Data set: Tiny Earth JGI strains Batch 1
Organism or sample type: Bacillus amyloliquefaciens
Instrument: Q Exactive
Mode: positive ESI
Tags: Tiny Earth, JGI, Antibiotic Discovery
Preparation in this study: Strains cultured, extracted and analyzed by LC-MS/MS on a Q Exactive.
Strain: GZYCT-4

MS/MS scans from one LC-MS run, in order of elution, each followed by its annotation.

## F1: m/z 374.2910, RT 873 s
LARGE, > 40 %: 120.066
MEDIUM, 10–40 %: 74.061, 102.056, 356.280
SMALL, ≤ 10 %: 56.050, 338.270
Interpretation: C20H40NO5+; most likely C20H39NO5 as [M+H]+. No structure assigned. Likely class: Carboxylic acids and derivatives. Estimated probability 0.98.
Structure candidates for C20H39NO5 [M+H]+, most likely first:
- CC(O)C(NC(=O)CCCCCCCCCCCCCCCO)C(=O)O (in silico): 5%
- CCCCCCC(O)CCCCCCCCC(=O)NC(C(=O)O)C(C)O (in silico): 5%
- CCCCCCCCCCCCCCC(O)C(=O)NC(C(=O)O)C(C)O (in silico): 3%
- none of these: 87%
Annotated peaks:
- 356.280 = C20H38NO4+ (loss of H2O)
- 338.270 = C20H36NO3+ (loss of 2 H2O)
- 120.066 = C4H10NO3+
- 102.056 = C4H8NO2+
- 74.061 = C3H8NO+
- 56.050 = C3H6N+

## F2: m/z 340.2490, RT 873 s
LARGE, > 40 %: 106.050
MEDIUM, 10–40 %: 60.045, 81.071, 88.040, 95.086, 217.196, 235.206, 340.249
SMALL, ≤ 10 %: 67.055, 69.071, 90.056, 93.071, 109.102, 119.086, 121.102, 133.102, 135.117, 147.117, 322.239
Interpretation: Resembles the [M+H]+ spectrum of FA 16:2 amide of alanine (m/z 324.2533); the precursor differs by +O. Ion C19H34NO4+, neutral C19H33NO4. Suggests an extra oxygen (hydroxylated or oxidized form). The link is tentative.
Annotated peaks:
- 340.249 = C19H34NO4+ (precursor)
- 235.206 = C16H27O+
- 217.196 = C16H25+
- 147.117 = C11H15+
- 135.117 = C10H15+
- 133.102 = C10H13+
- 121.102 = C9H13+
- 119.086 = C9H11+
- 109.102 = C8H13+
- 106.050 = C3H8NO3+
- 95.086 = C7H11+
- 93.071 = C7H9+
- 90.056 = C3H8NO2+
- 81.071 = C6H9+
- 69.071 = C5H9+
- 67.055 = C5H7+

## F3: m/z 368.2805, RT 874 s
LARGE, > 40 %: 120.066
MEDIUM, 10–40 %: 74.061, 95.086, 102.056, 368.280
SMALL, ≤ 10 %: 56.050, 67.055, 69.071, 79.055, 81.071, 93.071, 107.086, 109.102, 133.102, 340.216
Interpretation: The ion is C21H38NO4+. Estimated probability 1.00.
Annotated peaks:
- 368.280 = C21H38NO4+ (precursor)
- 133.102 = C10H13+
- 120.066 = C4H10NO3+
- 109.102 = C8H13+
- 107.086 = C8H11+
- 102.056 = C4H8NO2+
- 95.086 = C7H11+
- 93.071 = C7H9+
- 81.071 = C6H9+
- 79.055 = C6H7+
- 74.061 = C3H8NO+
- 69.071 = C5H9+
- 67.055 = C5H7+
- 56.050 = C3H6N+

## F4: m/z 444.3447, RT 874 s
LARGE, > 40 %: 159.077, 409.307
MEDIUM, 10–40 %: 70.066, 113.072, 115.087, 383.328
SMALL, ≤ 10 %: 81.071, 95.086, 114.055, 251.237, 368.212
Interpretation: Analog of 3-hydroxyhexadecanoyl citrulline (CCCCCCCCCCCCCC(O)CC(=O)NC(CCCNC(N)=O)C(=O)O); mass difference +14.0157, +CH2. Formula C23H45N3O5, [M+H]+. Most simply one more CH2 (methylated form or homolog), position undetermined. The formula is firmer than the structure.
Annotated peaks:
- 409.307 = C23H41N2O4+ (loss of H2O + NH3)
- 383.328 = C22H43N2O3+ (loss of CH3NO2)
- 251.237 = C17H31O+
- 159.077 = C6H11N2O3+
- 115.087 = C5H11N2O+
- 114.055 = C5H8NO2+
- 113.072 = C5H9N2O+
- 95.086 = C7H11+
- 81.071 = C6H9+
- 70.066 = C4H8N+

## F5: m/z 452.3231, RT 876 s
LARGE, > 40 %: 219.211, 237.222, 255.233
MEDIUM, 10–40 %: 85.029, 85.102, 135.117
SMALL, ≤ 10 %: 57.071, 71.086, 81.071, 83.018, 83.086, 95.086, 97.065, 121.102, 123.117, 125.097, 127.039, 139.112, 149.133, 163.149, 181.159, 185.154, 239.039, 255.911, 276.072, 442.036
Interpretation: C22H46NO8+; most likely C22H42O8 as [M+NH4]+. No structure assigned. Likely class: Fatty Acyls. Estimated probability 0.97.
Annotated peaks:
- 255.233 = C16H31O2+
- 237.222 = C16H29O+
- 219.211 = C16H27+
- 185.154 = C11H21O2+
- 181.159 = C12H21O+
- 163.149 = C12H19+
- 149.133 = C11H17+
- 139.112 = C9H15O+
- 135.117 = C10H15+
- 127.039 = C6H7O3+
- 125.097 = C8H13O+
- 123.117 = C9H15+
- 121.102 = C9H13+
- 97.065 = C6H9O+
- 95.086 = C7H11+
- 85.102 = C6H13+
- 85.029 = C4H5O2+
- 83.086 = C6H11+
- 81.071 = C6H9+
- 71.086 = C5H11+
- 57.071 = C4H9+

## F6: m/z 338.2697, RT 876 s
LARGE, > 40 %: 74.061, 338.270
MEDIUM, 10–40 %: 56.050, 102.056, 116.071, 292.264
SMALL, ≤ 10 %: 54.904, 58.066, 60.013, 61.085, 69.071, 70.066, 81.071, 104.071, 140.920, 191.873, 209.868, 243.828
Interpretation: The ion is C20H36NO3+. Estimated probability 0.98.
Annotated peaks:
- 338.270 = C20H36NO3+ (precursor)
- 292.264 = C19H34NO+ (loss of CH2O2)
- 116.071 = C5H10NO2+
- 104.071 = C4H10NO2+
- 102.056 = C4H8NO2+
- 81.071 = C6H9+
- 74.061 = C3H8NO+
- 70.066 = C4H8N+
- 69.071 = C5H9+
- 58.066 = C3H8N+
- 56.050 = C3H6N+

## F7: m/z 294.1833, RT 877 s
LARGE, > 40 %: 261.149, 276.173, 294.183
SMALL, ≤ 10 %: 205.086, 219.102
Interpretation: Unknown.

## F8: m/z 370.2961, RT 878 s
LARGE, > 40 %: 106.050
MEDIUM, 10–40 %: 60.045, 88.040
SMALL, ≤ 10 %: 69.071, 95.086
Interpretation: The ion is C21H40NO4+. Estimated probability 1.00.
Annotated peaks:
- 106.050 = C3H8NO3+
- 95.086 = C7H11+
- 88.040 = C3H6NO2+
- 69.071 = C5H9+
- 60.045 = C2H6NO+

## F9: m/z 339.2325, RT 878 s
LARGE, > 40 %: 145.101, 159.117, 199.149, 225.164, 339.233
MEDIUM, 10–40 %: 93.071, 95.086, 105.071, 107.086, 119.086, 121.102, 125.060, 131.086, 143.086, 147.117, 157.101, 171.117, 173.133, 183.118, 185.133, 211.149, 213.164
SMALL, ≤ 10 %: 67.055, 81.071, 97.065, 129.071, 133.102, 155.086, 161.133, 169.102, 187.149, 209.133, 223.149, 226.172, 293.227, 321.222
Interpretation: The ion is C23H31O2+. Estimated probability 0.98.
Annotated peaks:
- 339.233 = C23H31O2+ (precursor)
- 321.222 = C23H29O+ (loss of H2O)
- 293.227 = C22H29+ (loss of CH2O2)
- 226.172 = C17H22+•
- 225.164 = C17H21+
- 223.149 = C17H19+
- 213.164 = C16H21+
- 211.149 = C16H19+
- 209.133 = C16H17+
- 199.149 = C15H19+
- 187.149 = C14H19+
- 185.133 = C14H17+
- 183.118 = C14H15+
- 173.133 = C13H17+
- 171.117 = C13H15+
- 169.102 = C13H13+
- 161.133 = C12H17+
- 159.117 = C12H15+
- 157.101 = C12H13+
- 155.086 = C12H11+
- 147.117 = C11H15+
- 145.101 = C11H13+
- 143.086 = C11H11+
- 133.102 = C10H13+
- 131.086 = C10H11+
- 129.071 = C10H9+
- 125.060 = C7H9O2+
- 121.102 = C9H13+
- 119.086 = C9H11+
- 107.086 = C8H11+
- 105.071 = C8H9+
- 97.065 = C6H9O+
- 95.086 = C7H11+
- 93.071 = C7H9+
- 81.071 = C6H9+
- 67.055 = C5H7+

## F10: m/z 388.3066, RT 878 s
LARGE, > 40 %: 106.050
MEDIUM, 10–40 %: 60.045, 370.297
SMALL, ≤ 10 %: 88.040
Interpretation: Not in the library, but it fragments like 3-hydroxyhexadecanoyl serine (CCCCCCCCCCCCCC(O)CC(=O)NC(CO)C(=O)O) offset by +28.0313 = +C2H4. So [M+H]+ of C21H41NO5. Reads as C2H4 more (chain two carbons longer, or two methyls).
Annotated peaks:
- 370.297 = C21H40NO4+ (loss of H2O)
- 106.050 = C3H8NO3+
- 88.040 = C3H6NO2+
- 60.045 = C2H6NO+

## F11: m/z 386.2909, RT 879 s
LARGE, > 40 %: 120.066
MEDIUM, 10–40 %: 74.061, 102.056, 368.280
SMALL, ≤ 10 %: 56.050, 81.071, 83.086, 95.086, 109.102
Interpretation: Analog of 3-hydroxyhexadecanoyl threonine (CCCCCCCCCCCCCC(O)CC(=O)NC(C(=O)O)C(C)O); mass difference +12.0000, +C. That gives C21H39NO5 ([M+H]+).
Annotated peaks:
- 368.280 = C21H38NO4+ (loss of H2O)
- 120.066 = C4H10NO3+
- 109.102 = C8H13+
- 102.056 = C4H8NO2+
- 95.086 = C7H11+
- 83.086 = C6H11+
- 81.071 = C6H9+
- 74.061 = C3H8NO+
- 56.050 = C3H6N+

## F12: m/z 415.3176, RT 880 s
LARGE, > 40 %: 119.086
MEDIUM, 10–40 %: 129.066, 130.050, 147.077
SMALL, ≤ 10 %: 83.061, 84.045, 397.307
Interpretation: C22H43N2O5+; most likely C22H42N2O5 as [M+H]+. No structure assigned. Estimated probability 0.95.
Structure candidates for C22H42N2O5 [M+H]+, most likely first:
- CCCCCCCCCCCCCCC(O)CC(=O)NC(CCC(N)=O)C(=O)O (in silico): 14%
- none of these: 86%
Annotated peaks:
- 397.307 = C22H41N2O4+ (loss of H2O)
- 147.077 = C5H11N2O3+
- 130.050 = C5H8NO3+
- 129.066 = C5H9N2O2+
- 119.086 = C9H11+
- 84.045 = C4H6NO+
- 83.061 = C4H7N2+

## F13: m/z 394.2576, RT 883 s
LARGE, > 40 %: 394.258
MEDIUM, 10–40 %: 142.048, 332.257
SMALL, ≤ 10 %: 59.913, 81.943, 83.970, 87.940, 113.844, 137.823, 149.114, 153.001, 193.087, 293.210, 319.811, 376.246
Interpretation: C20H37NNaO5+; most likely C20H37NO5 as [M+Na]+. No structure assigned. Estimated probability 0.95.
Annotated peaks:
- 394.258 = C20H37NNaO5+ (precursor)
- 376.246 = C20H35NNaO4+ (loss of H2O)
- 332.257 = C19H35NNaO2+ (loss of CH2O3)
- 293.210 = C16H30NaO3+
- 193.087 = C11H13O3+
- 142.048 = C4H9NNaO3+

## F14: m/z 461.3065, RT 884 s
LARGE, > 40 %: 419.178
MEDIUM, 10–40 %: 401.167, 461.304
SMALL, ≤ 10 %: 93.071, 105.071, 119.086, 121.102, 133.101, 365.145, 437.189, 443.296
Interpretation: Unknown.

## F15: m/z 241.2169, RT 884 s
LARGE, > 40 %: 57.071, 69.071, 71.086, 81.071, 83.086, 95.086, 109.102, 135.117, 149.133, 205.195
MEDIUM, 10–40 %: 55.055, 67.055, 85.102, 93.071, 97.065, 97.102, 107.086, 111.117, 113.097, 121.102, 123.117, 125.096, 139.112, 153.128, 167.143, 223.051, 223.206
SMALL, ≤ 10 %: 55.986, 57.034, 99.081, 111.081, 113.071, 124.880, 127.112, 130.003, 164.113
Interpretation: The ion is C15H29O2+. Possibly formed in the source. Estimated probability 1.00.
Annotated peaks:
- 223.206 = C15H27O+ (loss of H2O)
- 205.195 = C15H25+ (loss of 2 H2O)
- 167.143 = C11H19O+ (loss of C4H10O)
- 153.128 = C10H17O+ (loss of C5H12O)
- 139.112 = C9H15O+
- 127.112 = C8H15O+
- 125.096 = C8H13O+
- 123.117 = C9H15+
- 121.102 = C9H13+
- 113.097 = C7H13O+
- 111.117 = C8H15+
- 111.081 = C7H11O+
- 109.102 = C8H13+
- 107.086 = C8H11+
- 99.081 = C6H11O+
- 97.102 = C7H13+
- 97.065 = C6H9O+
- 95.086 = C7H11+
- 93.071 = C7H9+
- 85.102 = C6H13+
- 83.086 = C6H11+
- 81.071 = C6H9+
- 71.086 = C5H11+
- 69.071 = C5H9+
- 67.055 = C5H7+
- 57.071 = C4H9+
- 57.034 = C3H5O+
- 55.055 = C4H7+

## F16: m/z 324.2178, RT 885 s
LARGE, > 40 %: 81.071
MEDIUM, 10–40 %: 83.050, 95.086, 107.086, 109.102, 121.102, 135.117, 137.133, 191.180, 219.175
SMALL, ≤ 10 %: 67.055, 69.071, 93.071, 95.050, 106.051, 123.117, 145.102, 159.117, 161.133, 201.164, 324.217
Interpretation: The ion is C18H30NO4+. Estimated probability 1.00.
Annotated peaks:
- 324.217 = C18H30NO4+ (precursor)
- 219.175 = C15H23O+
- 201.164 = C15H21+
- 191.180 = C14H23+
- 161.133 = C12H17+
- 159.117 = C12H15+
- 145.102 = C11H13+
- 137.133 = C10H17+
- 135.117 = C10H15+
- 123.117 = C9H15+
- 121.102 = C9H13+
- 109.102 = C8H13+
- 107.086 = C8H11+
- 106.051 = C3H8NO3+
- 95.086 = C7H11+
- 95.050 = C6H7O+
- 93.071 = C7H9+
- 83.050 = C5H7O+
- 81.071 = C6H9+
- 69.071 = C5H9+
- 67.055 = C5H7+

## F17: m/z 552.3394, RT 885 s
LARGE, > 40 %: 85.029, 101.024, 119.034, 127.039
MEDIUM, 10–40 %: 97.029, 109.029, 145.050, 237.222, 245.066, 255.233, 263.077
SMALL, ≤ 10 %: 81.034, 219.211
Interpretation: C26H50NO11+; most likely C26H46O11 as [M+NH4]+. No structure assigned. Estimated probability 0.99.
Annotated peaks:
- 263.077 = C10H15O8+
- 255.233 = C16H31O2+
- 245.066 = C10H13O7+
- 237.222 = C16H29O+
- 219.211 = C16H27+
- 145.050 = C6H9O4+
- 127.039 = C6H7O3+
- 119.034 = C4H7O4+
- 109.029 = C6H5O2+
- 101.024 = C4H5O3+
- 97.029 = C5H5O2+
- 85.029 = C4H5O2+
- 81.034 = C5H5O+

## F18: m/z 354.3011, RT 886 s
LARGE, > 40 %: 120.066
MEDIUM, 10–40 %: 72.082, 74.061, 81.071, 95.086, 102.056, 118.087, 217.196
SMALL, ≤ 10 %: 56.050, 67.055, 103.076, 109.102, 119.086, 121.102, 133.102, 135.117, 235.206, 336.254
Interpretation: C21H40NO3+; most likely C21H39NO3 as [M+H]+. No structure assigned. Estimated probability 0.92.
Annotated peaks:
- 235.206 = C16H27O+
- 135.117 = C10H15+
- 133.102 = C10H13+
- 121.102 = C9H13+
- 120.066 = C4H10NO3+
- 119.086 = C9H11+
- 118.087 = C5H12NO2+
- 109.102 = C8H13+
- 103.076 = C5H11O2+
- 102.056 = C4H8NO2+
- 95.086 = C7H11+
- 81.071 = C6H9+
- 74.061 = C3H8NO+
- 72.082 = C4H10N+
- 67.055 = C5H7+
- 56.050 = C3H6N+
